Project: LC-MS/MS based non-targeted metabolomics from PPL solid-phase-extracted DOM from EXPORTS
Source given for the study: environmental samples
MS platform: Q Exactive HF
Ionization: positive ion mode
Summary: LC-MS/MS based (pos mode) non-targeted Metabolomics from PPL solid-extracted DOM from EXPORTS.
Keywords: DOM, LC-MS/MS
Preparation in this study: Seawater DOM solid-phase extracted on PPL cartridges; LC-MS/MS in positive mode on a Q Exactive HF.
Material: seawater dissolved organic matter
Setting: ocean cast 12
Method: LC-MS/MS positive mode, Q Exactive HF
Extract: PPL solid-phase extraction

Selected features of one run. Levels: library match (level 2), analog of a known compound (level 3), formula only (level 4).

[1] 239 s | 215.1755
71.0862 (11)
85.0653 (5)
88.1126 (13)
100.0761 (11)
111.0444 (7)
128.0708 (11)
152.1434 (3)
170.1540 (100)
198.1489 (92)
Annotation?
Ion C11H23N2O2+, likely [M+H]+ of C11H22N2O2; structure open. (p = 0.98).
Annotated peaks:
m/z 198.1489 C11H20NO2+ (loss of NH3)
m/z 170.1540 C10H20NO+ (loss of CH3NO)
m/z 128.0708 C6H10NO2+ (loss of C5H13N)
m/z 111.0444 C6H7O2+ (loss of C5H16N2)
m/z 100.0761 C5H10NO+ (loss of C6H13NO)
m/z 88.1126 C5H14N+ (loss of C6H9NO2)
m/z 85.0653 C5H9O+ (loss of C6H14N2O)
m/z 71.0862 C5H11+ (loss of C6H12N2O2)
Possible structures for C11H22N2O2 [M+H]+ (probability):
N'-pentylhexanediamide, CCCCCNC(=O)CCCCC(N)=O (0.38)
CCC(C)CNC(=O)CCCCC(N)=O (in silico) (0.07)
N'-(3-methylbutyl)hexanediamide, CC(C)CCNC(=O)CCCCC(N)=O (0.04)
none of these (0.51)

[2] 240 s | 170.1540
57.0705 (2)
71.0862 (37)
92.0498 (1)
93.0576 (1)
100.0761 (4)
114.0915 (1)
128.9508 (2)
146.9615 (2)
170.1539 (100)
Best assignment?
The ion is C10H20NO+. Possibly formed in the source. (p = 1.00).
Annotated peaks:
m/z 170.1539 precursor
m/z 100.0761 C5H10NO+ (loss of C5H10)
m/z 71.0862 C5H11+ (loss of C5H9NO)
m/z 57.0705 C4H9+ (loss of C6H11NO)

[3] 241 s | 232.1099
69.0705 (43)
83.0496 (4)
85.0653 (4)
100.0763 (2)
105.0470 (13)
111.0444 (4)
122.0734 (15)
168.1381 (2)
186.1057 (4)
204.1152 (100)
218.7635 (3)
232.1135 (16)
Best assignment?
The ion is C11H19ClNO2+. (p = 0.99).
Annotated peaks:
m/z 232.1135 precursor
m/z 204.1152 C10H19ClNO+ (loss of CO)
m/z 186.1057 C10H17ClN+ (loss of CH2O2)
m/z 122.0734 C5H13ClN+ (loss of C6H6O2)
m/z 105.0470 C5H10Cl+ (loss of C6H9NO2)
m/z 85.0653 C5H9O+ (loss of C6H10ClNO)
m/z 69.0705 C5H9+ (loss of C6H10ClNO2)

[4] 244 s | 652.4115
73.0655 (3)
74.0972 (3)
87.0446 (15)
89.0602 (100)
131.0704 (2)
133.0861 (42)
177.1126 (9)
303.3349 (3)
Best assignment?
Formula C28H58O15, ion [M+NH4]+. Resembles HO-PEG14-OH (OCCOCCOCCOCCOCCOCCOCCOCCOCCOCCOCCOCCOCCOCCO) but not peak for peak; possibly an isomer.
Annotated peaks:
m/z 177.1126 C8H17O4+
m/z 133.0861 C6H13O3+
m/z 131.0704 C6H11O3+
m/z 89.0602 C4H9O2+
m/z 87.0446 C4H7O2+
m/z 73.0655 C4H9O+

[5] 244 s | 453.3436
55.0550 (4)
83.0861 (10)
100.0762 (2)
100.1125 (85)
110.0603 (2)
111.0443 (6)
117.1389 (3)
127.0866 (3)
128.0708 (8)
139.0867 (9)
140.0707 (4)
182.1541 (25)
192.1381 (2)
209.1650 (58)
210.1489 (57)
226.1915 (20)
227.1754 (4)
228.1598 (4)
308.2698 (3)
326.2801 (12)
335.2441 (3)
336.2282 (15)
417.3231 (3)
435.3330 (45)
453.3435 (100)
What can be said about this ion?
The ion is C24H45N4O4+. (p = 0.99).
Annotated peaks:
m/z 453.3435 precursor
m/z 228.1598 C12H22NO3+
m/z 227.1754 C12H23N2O2+
m/z 226.1915 C12H24N3O+
m/z 210.1489 C12H20NO2+
m/z 209.1650 C12H21N2O+
m/z 182.1541 C11H20NO+
m/z 140.0707 C7H10NO2+
m/z 139.0867 C7H11N2O+
m/z 128.0708 C6H10NO2+
m/z 111.0443 C6H7O2+
m/z 100.1125 C6H14N+
m/z 83.0861 C6H11+
m/z 55.0550 C4H7+

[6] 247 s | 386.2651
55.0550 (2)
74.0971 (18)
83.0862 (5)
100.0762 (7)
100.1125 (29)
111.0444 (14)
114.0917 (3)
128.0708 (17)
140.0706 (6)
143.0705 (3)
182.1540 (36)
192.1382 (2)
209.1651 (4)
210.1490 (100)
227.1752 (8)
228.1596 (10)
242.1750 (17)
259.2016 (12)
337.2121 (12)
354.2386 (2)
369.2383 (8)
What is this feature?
Ion C19H36N3O5+, likely [M+H]+ of C19H35N3O5; structure open. (p = 0.92).
Annotated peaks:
m/z 259.2016 C13H27N2O3+ (loss of C6H9NO2)
m/z 242.1750 C13H24NO3+ (loss of C6H12N2O2)
m/z 228.1596 C12H22NO3+ (loss of C7H14N2O2)
m/z 210.1490 C12H20NO2+ (loss of C7H16N2O3)
m/z 182.1540 C11H20NO+
m/z 140.0706 C7H10NO2+
m/z 128.0708 C6H10NO2+
m/z 111.0444 C6H7O2+
m/z 100.1125 C6H14N+
m/z 100.0762 C5H10NO+
m/z 83.0862 C6H11+
m/z 74.0971 C4H12N+

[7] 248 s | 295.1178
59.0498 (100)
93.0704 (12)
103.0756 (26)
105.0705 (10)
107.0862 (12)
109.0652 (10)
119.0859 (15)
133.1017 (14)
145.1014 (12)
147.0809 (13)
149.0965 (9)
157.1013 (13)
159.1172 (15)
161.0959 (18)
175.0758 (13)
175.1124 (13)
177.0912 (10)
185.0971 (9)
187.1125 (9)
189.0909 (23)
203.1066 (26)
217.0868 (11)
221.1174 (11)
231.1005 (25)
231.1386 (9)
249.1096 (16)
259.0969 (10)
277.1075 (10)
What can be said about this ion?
Ion C15H19O6+, likely [M+H]+ of C15H18O6; structure open. (p = 0.94).
Annotated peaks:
m/z 277.1075 C15H17O5+ (loss of H2O)
m/z 259.0969 C15H15O4+ (loss of 2 H2O)
m/z 221.1174 C13H17O3+ (loss of C2H2O3)
m/z 217.0868 C13H13O3+ (loss of C2H6O3)
m/z 203.1066 C13H15O2+ (loss of C2H4O4)
m/z 189.0909 C12H13O2+ (loss of C3H6O4)
m/z 187.1125 C13H15O+ (loss of C2H4O5)
m/z 185.0971 C13H13O+ (loss of C2H6O5)
m/z 177.0912 C11H13O2+ (loss of C4H6O4)
m/z 175.1124 C12H15O+ (loss of C3H4O5)
m/z 175.0758 C11H11O2+ (loss of C4H8O4)
m/z 161.0959 C11H13O+ (loss of C4H6O5)
m/z 159.1172 C12H15+ (loss of C3H4O6)
m/z 157.1013 C12H13+ (loss of C3H6O6)
m/z 149.0965 C10H13O+ (loss of C5H6O5)
m/z 147.0809 C10H11O+ (loss of C5H8O5)
m/z 145.1014 C11H13+ (loss of C4H6O6)
m/z 133.1017 C10H13+ (loss of C5H6O6)
m/z 119.0859 C9H11+ (loss of C6H8O6)
m/z 109.0652 C7H9O+ (loss of C8H10O5)
m/z 107.0862 C8H11+ (loss of C7H8O6)
m/z 105.0705 C8H9+ (loss of C7H10O6)
m/z 103.0756 C5H11O2+ (loss of C10H8O4)
m/z 93.0704 C7H9+
m/z 59.0498 C3H7O+
Possible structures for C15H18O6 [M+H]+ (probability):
Merrilactone A, CC12OC3C4(C)C(=O)OCC4(C)C4(CC1O)OC(=O)CC324 (0.10)
none of these (0.90)

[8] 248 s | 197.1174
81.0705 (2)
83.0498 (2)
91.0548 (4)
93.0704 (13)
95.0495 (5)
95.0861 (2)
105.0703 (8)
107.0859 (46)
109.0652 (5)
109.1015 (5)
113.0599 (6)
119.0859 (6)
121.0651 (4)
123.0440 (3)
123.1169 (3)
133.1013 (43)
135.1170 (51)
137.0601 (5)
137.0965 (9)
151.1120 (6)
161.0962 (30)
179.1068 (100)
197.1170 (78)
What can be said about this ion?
Neutral formula C11H16O3 ([M+H]+); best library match Loliolide, SMILES CC1(C)CC(O)CC2(C)OC(=O)C=C12. Compound class: Benzofurans.
Annotated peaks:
m/z 197.1170 precursor
m/z 179.1068 C11H15O2+ (loss of H2O)
m/z 161.0962 C11H13O+ (loss of 2 H2O)
m/z 151.1120 C10H15O+ (loss of CH2O2)
m/z 137.0965 C9H13O+ (loss of C2H4O2)
m/z 137.0601 C8H9O2+ (loss of C3H8O)
m/z 135.1170 C10H15+ (loss of CH2O3)
m/z 133.1013 C10H13+ (loss of CH2O2 + H2O)
m/z 123.1169 C9H15+ (loss of C2H2O3)
m/z 123.0440 C7H7O2+ (loss of C4H10O)
m/z 121.0651 C8H9O+ (loss of C3H8O2)
m/z 119.0859 C9H11+ (loss of C2H6O3)
m/z 113.0599 C6H9O2+ (loss of C5H8O)
m/z 109.1015 C8H13+ (loss of C3H4O3)
m/z 109.0652 C7H9O+ (loss of C4H8O2)
m/z 107.0859 C8H11+ (loss of C3H6O3)
m/z 105.0703 C8H9+ (loss of C3H8O3)
m/z 95.0861 C7H11+ (loss of C4H6O3)
m/z 95.0495 C6H7O+ (loss of C5H10O2)
m/z 93.0704 C7H9+ (loss of C4H8O3)
m/z 91.0548 C7H7+ (loss of C4H10O3)
m/z 83.0498 C5H7O+ (loss of C6H10O2)
m/z 81.0705 C6H9+ (loss of C5H8O3)

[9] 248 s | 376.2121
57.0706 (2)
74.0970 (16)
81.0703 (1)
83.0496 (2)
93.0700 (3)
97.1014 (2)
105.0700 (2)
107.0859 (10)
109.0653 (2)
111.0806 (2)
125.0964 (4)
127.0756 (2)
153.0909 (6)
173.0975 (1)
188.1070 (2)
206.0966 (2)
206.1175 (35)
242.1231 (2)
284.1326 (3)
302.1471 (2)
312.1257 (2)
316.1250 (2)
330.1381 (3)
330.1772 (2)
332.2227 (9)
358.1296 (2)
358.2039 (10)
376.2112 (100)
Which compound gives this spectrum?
The ion is C21H30NO5+. (p = 0.97).
Annotated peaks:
m/z 376.2112 precursor
m/z 332.2227 C20H30NO3+ (loss of CO2)
m/z 206.1175 C12H16NO2+ (loss of C9H14O3)
m/z 206.0966 C15H12N+ (loss of C6H18O5)
m/z 188.1070 C12H14NO+ (loss of C9H16O4)
m/z 173.0975 C12H13O+
m/z 153.0909 C9H13O2+
m/z 127.0756 C7H11O2+
m/z 125.0964 C8H13O+
m/z 111.0806 C7H11O+
m/z 109.0653 C7H9O+
m/z 107.0859 C8H11+
m/z 105.0700 C8H9+
m/z 97.1014 C7H13+
m/z 93.0700 C7H9+
m/z 83.0496 C5H7O+
m/z 81.0703 C6H9+
m/z 74.0970 C4H12N+
m/z 57.0706 C4H9+

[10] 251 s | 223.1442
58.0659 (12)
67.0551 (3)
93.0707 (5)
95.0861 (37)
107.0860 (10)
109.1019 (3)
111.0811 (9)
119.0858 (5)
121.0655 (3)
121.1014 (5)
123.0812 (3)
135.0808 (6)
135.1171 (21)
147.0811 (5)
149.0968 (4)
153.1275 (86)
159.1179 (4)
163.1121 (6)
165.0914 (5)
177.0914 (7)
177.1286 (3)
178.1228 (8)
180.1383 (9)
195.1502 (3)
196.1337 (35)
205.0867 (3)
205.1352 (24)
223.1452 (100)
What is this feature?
The ion is C12H19N2O2+. (p = 0.94).
Annotated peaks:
m/z 223.1452 precursor
m/z 205.1352 C12H17N2O+ (loss of H2O)
m/z 196.1337 C11H18NO2+ (loss of HCN)
m/z 180.1383 C11H18NO+ (loss of HNCO)
m/z 178.1228 C11H16NO+ (loss of CH3NO)
m/z 177.0914 C11H13O2+ (loss of CH6N2)
m/z 165.0914 C10H13O2+ (loss of C2H6N2)
m/z 163.1121 C11H15O+ (loss of CH4N2O)
m/z 153.1275 C10H17O+ (loss of C2H2N2O)
m/z 149.0968 C10H13O+ (loss of C2H6N2O)
m/z 147.0811 C10H11O+ (loss of C2H8N2O)
m/z 135.1171 C10H15+ (loss of C2H4N2O2)
m/z 135.0808 C9H11O+ (loss of C3H8N2O)
m/z 123.0812 C8H11O+ (loss of C4H8N2O)
m/z 121.1014 C9H13+ (loss of C3H6N2O2)
m/z 119.0858 C9H11+ (loss of C3H8N2O2)
m/z 111.0811 C7H11O+ (loss of C5H8N2O)
m/z 107.0860 C8H11+ (loss of C4H8N2O2)
m/z 95.0861 C7H11+ (loss of C5H8N2O2)
m/z 93.0707 C7H9+ (loss of C5H10N2O2)
m/z 58.0659 C3H8N+ (loss of C9H11NO2)

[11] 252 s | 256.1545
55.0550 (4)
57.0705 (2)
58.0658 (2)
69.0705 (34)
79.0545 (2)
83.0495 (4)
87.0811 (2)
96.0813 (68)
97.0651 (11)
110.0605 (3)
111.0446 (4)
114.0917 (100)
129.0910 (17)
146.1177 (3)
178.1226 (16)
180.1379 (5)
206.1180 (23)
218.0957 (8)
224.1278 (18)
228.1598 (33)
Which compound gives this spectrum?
The ion is C13H22NO4+. Likely class: Fatty Acyls. (p = 1.00).
Annotated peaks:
m/z 228.1598 C12H22NO3+ (loss of CO)
m/z 206.1180 C12H16NO2+ (loss of CH6O2)
m/z 178.1226 C11H16NO+ (loss of C2H6O3)
m/z 129.0910 C7H13O2+ (loss of C6H9NO2)
m/z 114.0917 C6H12NO+ (loss of C7H10O3)
m/z 97.0651 C6H9O+ (loss of C7H13NO3)
m/z 96.0813 C6H10N+ (loss of C7H12O4)
m/z 83.0495 C5H7O+ (loss of C8H15NO3)
m/z 69.0705 C5H9+ (loss of C8H13NO4)

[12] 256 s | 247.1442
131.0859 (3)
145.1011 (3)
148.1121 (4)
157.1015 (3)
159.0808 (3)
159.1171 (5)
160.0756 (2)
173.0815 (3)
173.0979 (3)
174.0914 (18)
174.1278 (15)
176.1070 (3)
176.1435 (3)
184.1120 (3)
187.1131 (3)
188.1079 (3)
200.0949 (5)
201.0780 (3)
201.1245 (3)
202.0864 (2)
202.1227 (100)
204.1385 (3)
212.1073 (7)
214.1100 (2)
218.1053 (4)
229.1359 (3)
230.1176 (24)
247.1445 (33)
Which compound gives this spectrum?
The ion is C14H19N2O2+. (p = 1.00).
Annotated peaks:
m/z 247.1445 precursor
m/z 230.1176 C14H16NO2+ (loss of NH3)
m/z 212.1073 C14H14NO+ (loss of H2O + NH3)
m/z 202.1227 C13H16NO+ (loss of CH3NO)
m/z 174.1278 C12H16N+ (loss of C2H3NO2)
m/z 174.0914 C11H12NO+ (loss of C3H7NO)
m/z 159.1171 C12H15+ (loss of C2H4N2O2)

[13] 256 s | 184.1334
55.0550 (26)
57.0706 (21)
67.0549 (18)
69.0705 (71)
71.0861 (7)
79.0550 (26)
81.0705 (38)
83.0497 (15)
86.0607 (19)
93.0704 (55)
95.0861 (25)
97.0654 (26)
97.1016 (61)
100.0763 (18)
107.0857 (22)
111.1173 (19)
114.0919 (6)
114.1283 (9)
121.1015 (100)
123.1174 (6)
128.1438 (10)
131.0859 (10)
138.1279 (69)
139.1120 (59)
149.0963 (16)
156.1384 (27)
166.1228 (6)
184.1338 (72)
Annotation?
The ion is C10H18NO2+. (p = 1.00).
Annotated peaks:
m/z 184.1338 precursor
m/z 166.1228 C10H16NO+ (loss of H2O)
m/z 156.1384 C9H18NO+ (loss of CO)
m/z 149.0963 C10H13O+ (loss of H2O + NH3)
m/z 139.1120 C9H15O+ (loss of CH3NO)
m/z 138.1279 C9H16N+ (loss of CH2O2)
m/z 131.0859 C10H11+ (loss of 2 H2O + NH3)
m/z 128.1438 C8H18N+ (loss of C2O2)
m/z 123.1174 C9H15+ (loss of CH3NO2)
m/z 121.1015 C9H13+ (loss of CH5NO2)
m/z 114.1283 C7H16N+ (loss of C3H2O2)
m/z 114.0919 C6H12NO+ (loss of C4H6O)
m/z 111.1173 C8H15+ (loss of C2H3NO2)
m/z 107.0857 C8H11+ (loss of C2H7NO2)
m/z 100.0763 C5H10NO+ (loss of C5H8O)
m/z 97.1016 C7H13+ (loss of C3H5NO2)
m/z 97.0654 C6H9O+ (loss of C4H9NO)
m/z 95.0861 C7H11+ (loss of C3H7NO2)
m/z 93.0704 C7H9+ (loss of C3H9NO2)
m/z 86.0607 C4H8NO+ (loss of C6H10O)
m/z 83.0497 C5H7O+ (loss of C5H11NO)
m/z 81.0705 C6H9+ (loss of C4H9NO2)
m/z 79.0550 C6H7+ (loss of C4H11NO2)
m/z 71.0861 C5H11+ (loss of C5H7NO2)
m/z 69.0705 C5H9+ (loss of C5H9NO2)
m/z 67.0549 C5H7+ (loss of C5H11NO2)
m/z 57.0706 C4H9+ (loss of C6H9NO2)
m/z 55.0550 C4H7+ (loss of C6H11NO2)
Possible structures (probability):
azacycloundecane-2,11-dione, O=C1CCCCCCCCC(=O)N1 as [M+H]+ (0.06)
10-amino-10-oxodecanoic acid, NC(=O)CCCCCCCCC(=O)O as [M+H-H2O]+ (0.05)
none of these (0.89)

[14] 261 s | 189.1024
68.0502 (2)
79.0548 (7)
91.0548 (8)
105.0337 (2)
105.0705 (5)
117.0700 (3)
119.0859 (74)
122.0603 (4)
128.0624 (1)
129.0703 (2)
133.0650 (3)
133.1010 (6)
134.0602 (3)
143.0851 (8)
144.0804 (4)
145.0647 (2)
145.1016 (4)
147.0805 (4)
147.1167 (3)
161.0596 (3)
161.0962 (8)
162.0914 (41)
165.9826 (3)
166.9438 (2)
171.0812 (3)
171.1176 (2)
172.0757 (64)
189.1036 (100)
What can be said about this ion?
The ion is C11H13N2O+. (p = 0.95).
Annotated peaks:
m/z 189.1036 precursor
m/z 172.0757 C11H10NO+ (loss of NH3)
m/z 162.0914 C10H12NO+ (loss of HCN)
m/z 147.0805 C10H11O+ (loss of CH2N2)
m/z 144.0804 C10H10N+ (loss of CH3NO)
m/z 134.0602 C8H8NO+ (loss of C3H5N)
m/z 133.1010 C10H13+ (loss of CN2O)
m/z 122.0603 C7H8NO+ (loss of C4H5N)
m/z 119.0859 C9H11+ (loss of C2H2N2O)
m/z 117.0700 C9H9+ (loss of C2H4N2O)
m/z 105.0705 C8H9+ (loss of C3H4N2O)
m/z 91.0548 C7H7+ (loss of C4H6N2O)
m/z 79.0548 C6H7+ (loss of C5H6N2O)

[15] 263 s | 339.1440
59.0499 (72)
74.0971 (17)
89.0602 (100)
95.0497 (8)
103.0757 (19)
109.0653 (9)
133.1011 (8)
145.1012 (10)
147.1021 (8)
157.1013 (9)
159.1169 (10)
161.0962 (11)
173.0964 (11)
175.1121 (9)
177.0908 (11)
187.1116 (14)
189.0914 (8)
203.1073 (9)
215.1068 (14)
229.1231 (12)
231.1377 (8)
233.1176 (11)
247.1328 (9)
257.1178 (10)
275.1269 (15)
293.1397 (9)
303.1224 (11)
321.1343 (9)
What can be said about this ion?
Ion C17H23O7+, likely [M+H]+ of C17H22O7; structure open. (p = 0.93).
Annotated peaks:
m/z 321.1343 C17H21O6+ (loss of H2O)
m/z 293.1397 C16H21O5+ (loss of CH2O2)
m/z 257.1178 C16H17O3+ (loss of CH6O4)
m/z 233.1176 C14H17O3+ (loss of C3H6O4)
m/z 229.1231 C15H17O2+ (loss of C2H6O5)
m/z 215.1068 C14H15O2+ (loss of C3H8O5)
m/z 203.1073 C13H15O2+ (loss of C4H8O5)
m/z 189.0914 C12H13O2+ (loss of C5H10O5)
m/z 187.1116 C13H15O+ (loss of C4H8O6)
m/z 177.0908 C11H13O2+ (loss of C6H10O5)
m/z 175.1121 C12H15O+ (loss of C5H8O6)
m/z 173.0964 C12H13O+ (loss of C5H10O6)
m/z 161.0962 C11H13O+ (loss of C6H10O6)
m/z 159.1169 C12H15+ (loss of C5H8O7)
m/z 157.1013 C12H13+ (loss of C5H10O7)
m/z 147.1021 C7H15O3+ (loss of C10H8O4)
m/z 145.1012 C11H13+ (loss of C6H10O7)
m/z 133.1011 C10H13+
m/z 109.0653 C7H9O+
m/z 103.0757 C5H11O2+
m/z 95.0497 C6H7O+
m/z 89.0602 C4H9O2+
m/z 59.0499 C3H7O+

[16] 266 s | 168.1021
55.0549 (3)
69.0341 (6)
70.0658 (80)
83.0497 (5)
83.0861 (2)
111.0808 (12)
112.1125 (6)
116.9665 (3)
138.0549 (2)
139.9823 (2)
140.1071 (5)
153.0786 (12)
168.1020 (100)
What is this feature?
The ion is C9H14NO2+. (p = 0.99).
Annotated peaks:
m/z 168.1020 precursor
m/z 153.0786 C8H11NO2+•
m/z 140.1071 C8H14NO+ (loss of CO)
m/z 112.1125 C7H14N+ (loss of C2O2)
m/z 111.0808 C7H11O+ (loss of C2H3NO)
m/z 83.0497 C5H7O+ (loss of C4H7NO)
m/z 70.0658 C4H8N+ (loss of C5H6O2)
m/z 69.0341 C4H5O+ (loss of C5H9NO)

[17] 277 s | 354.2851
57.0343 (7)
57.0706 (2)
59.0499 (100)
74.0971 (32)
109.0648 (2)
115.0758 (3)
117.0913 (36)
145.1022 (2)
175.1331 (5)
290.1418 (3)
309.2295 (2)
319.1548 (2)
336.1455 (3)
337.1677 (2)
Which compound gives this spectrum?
The ion is C17H40NO6+. Likely class: Organooxygen compounds. (p = 0.91).
Annotated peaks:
m/z 175.1331 C9H19O3+ (loss of C8H21NO3)
m/z 117.0913 C6H13O2+
m/z 59.0499 C3H7O+
m/z 57.0343 C3H5O+

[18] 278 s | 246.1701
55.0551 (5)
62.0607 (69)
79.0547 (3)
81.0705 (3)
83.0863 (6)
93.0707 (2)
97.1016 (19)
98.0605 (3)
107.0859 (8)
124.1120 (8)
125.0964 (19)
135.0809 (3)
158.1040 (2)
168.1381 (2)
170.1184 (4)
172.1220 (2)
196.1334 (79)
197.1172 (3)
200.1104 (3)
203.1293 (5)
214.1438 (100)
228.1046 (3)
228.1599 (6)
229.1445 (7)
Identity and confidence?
The ion is C12H24NO4+. (p = 1.00).
Annotated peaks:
m/z 229.1445 C12H21O4+ (loss of NH3)
m/z 228.1599 C12H22NO3+ (loss of H2O)
m/z 214.1438 C11H20NO3+ (loss of CH4O)
m/z 203.1293 C10H19O4+ (loss of C2H5N)
m/z 196.1334 C11H18NO2+ (loss of CH6O2)
m/z 170.1184 C9H16NO2+ (loss of C3H8O2)
m/z 125.0964 C8H13O+ (loss of C4H11NO3)
m/z 124.1120 C8H14N+ (loss of C4H10O4)
m/z 107.0859 C8H11+ (loss of C4H13NO4)
m/z 97.1016 C7H13+ (loss of C5H11NO4)
m/z 83.0863 C6H11+ (loss of C6H13NO4)
m/z 62.0607 C2H8NO+ (loss of C10H16O3)
m/z 55.0551 C4H7+ (loss of C8H17NO4)

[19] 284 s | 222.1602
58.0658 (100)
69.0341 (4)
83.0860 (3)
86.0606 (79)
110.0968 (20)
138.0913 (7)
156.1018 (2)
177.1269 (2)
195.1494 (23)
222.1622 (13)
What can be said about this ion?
The ion is C12H20N3O+. (p = 0.96).
Annotated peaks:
m/z 222.1622 precursor
m/z 195.1494 C11H19N2O+ (loss of HCN)
m/z 138.0913 C8H12NO+ (loss of C4H8N2)
m/z 110.0968 C7H12N+ (loss of C5H8N2O)
m/z 86.0606 C4H8NO+ (loss of C8H12N2)
m/z 58.0658 C3H8N+ (loss of C9H12N2O)

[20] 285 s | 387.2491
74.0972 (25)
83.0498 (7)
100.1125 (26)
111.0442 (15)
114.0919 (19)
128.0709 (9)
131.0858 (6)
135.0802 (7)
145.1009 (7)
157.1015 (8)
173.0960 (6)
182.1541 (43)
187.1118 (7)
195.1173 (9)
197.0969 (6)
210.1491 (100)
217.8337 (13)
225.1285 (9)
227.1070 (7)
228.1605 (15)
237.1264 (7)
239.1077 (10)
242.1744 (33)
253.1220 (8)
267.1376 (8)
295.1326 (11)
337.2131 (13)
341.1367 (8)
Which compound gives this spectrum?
Ion C19H35N2O6+, likely [M+H]+ of C19H34N2O6; structure open. (p = 0.94).
Annotated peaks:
m/z 337.2131 C18H29N2O4+ (loss of CH6O2)
m/z 228.1605 C12H22NO3+ (loss of C7H13NO3)
m/z 225.1285 C16H17O+ (loss of C3H18N2O5)
m/z 210.1491 C12H20NO2+ (loss of C7H15NO4)
m/z 197.0969 C14H13O+ (loss of C5H22N2O5)
m/z 195.1173 C15H15+ (loss of C4H20N2O6)
m/z 187.1118 C13H15O+
m/z 182.1541 C11H20NO+
m/z 173.0960 C12H13O+
m/z 157.1015 C12H13+
m/z 145.1009 C11H13+
m/z 135.0802 C9H11O+
m/z 131.0858 C10H11+
m/z 128.0709 C6H10NO2+
m/z 114.0919 C6H12NO+
m/z 111.0442 C6H7O2+
m/z 100.1125 C6H14N+
m/z 83.0498 C5H7O+
m/z 74.0972 C4H12N+
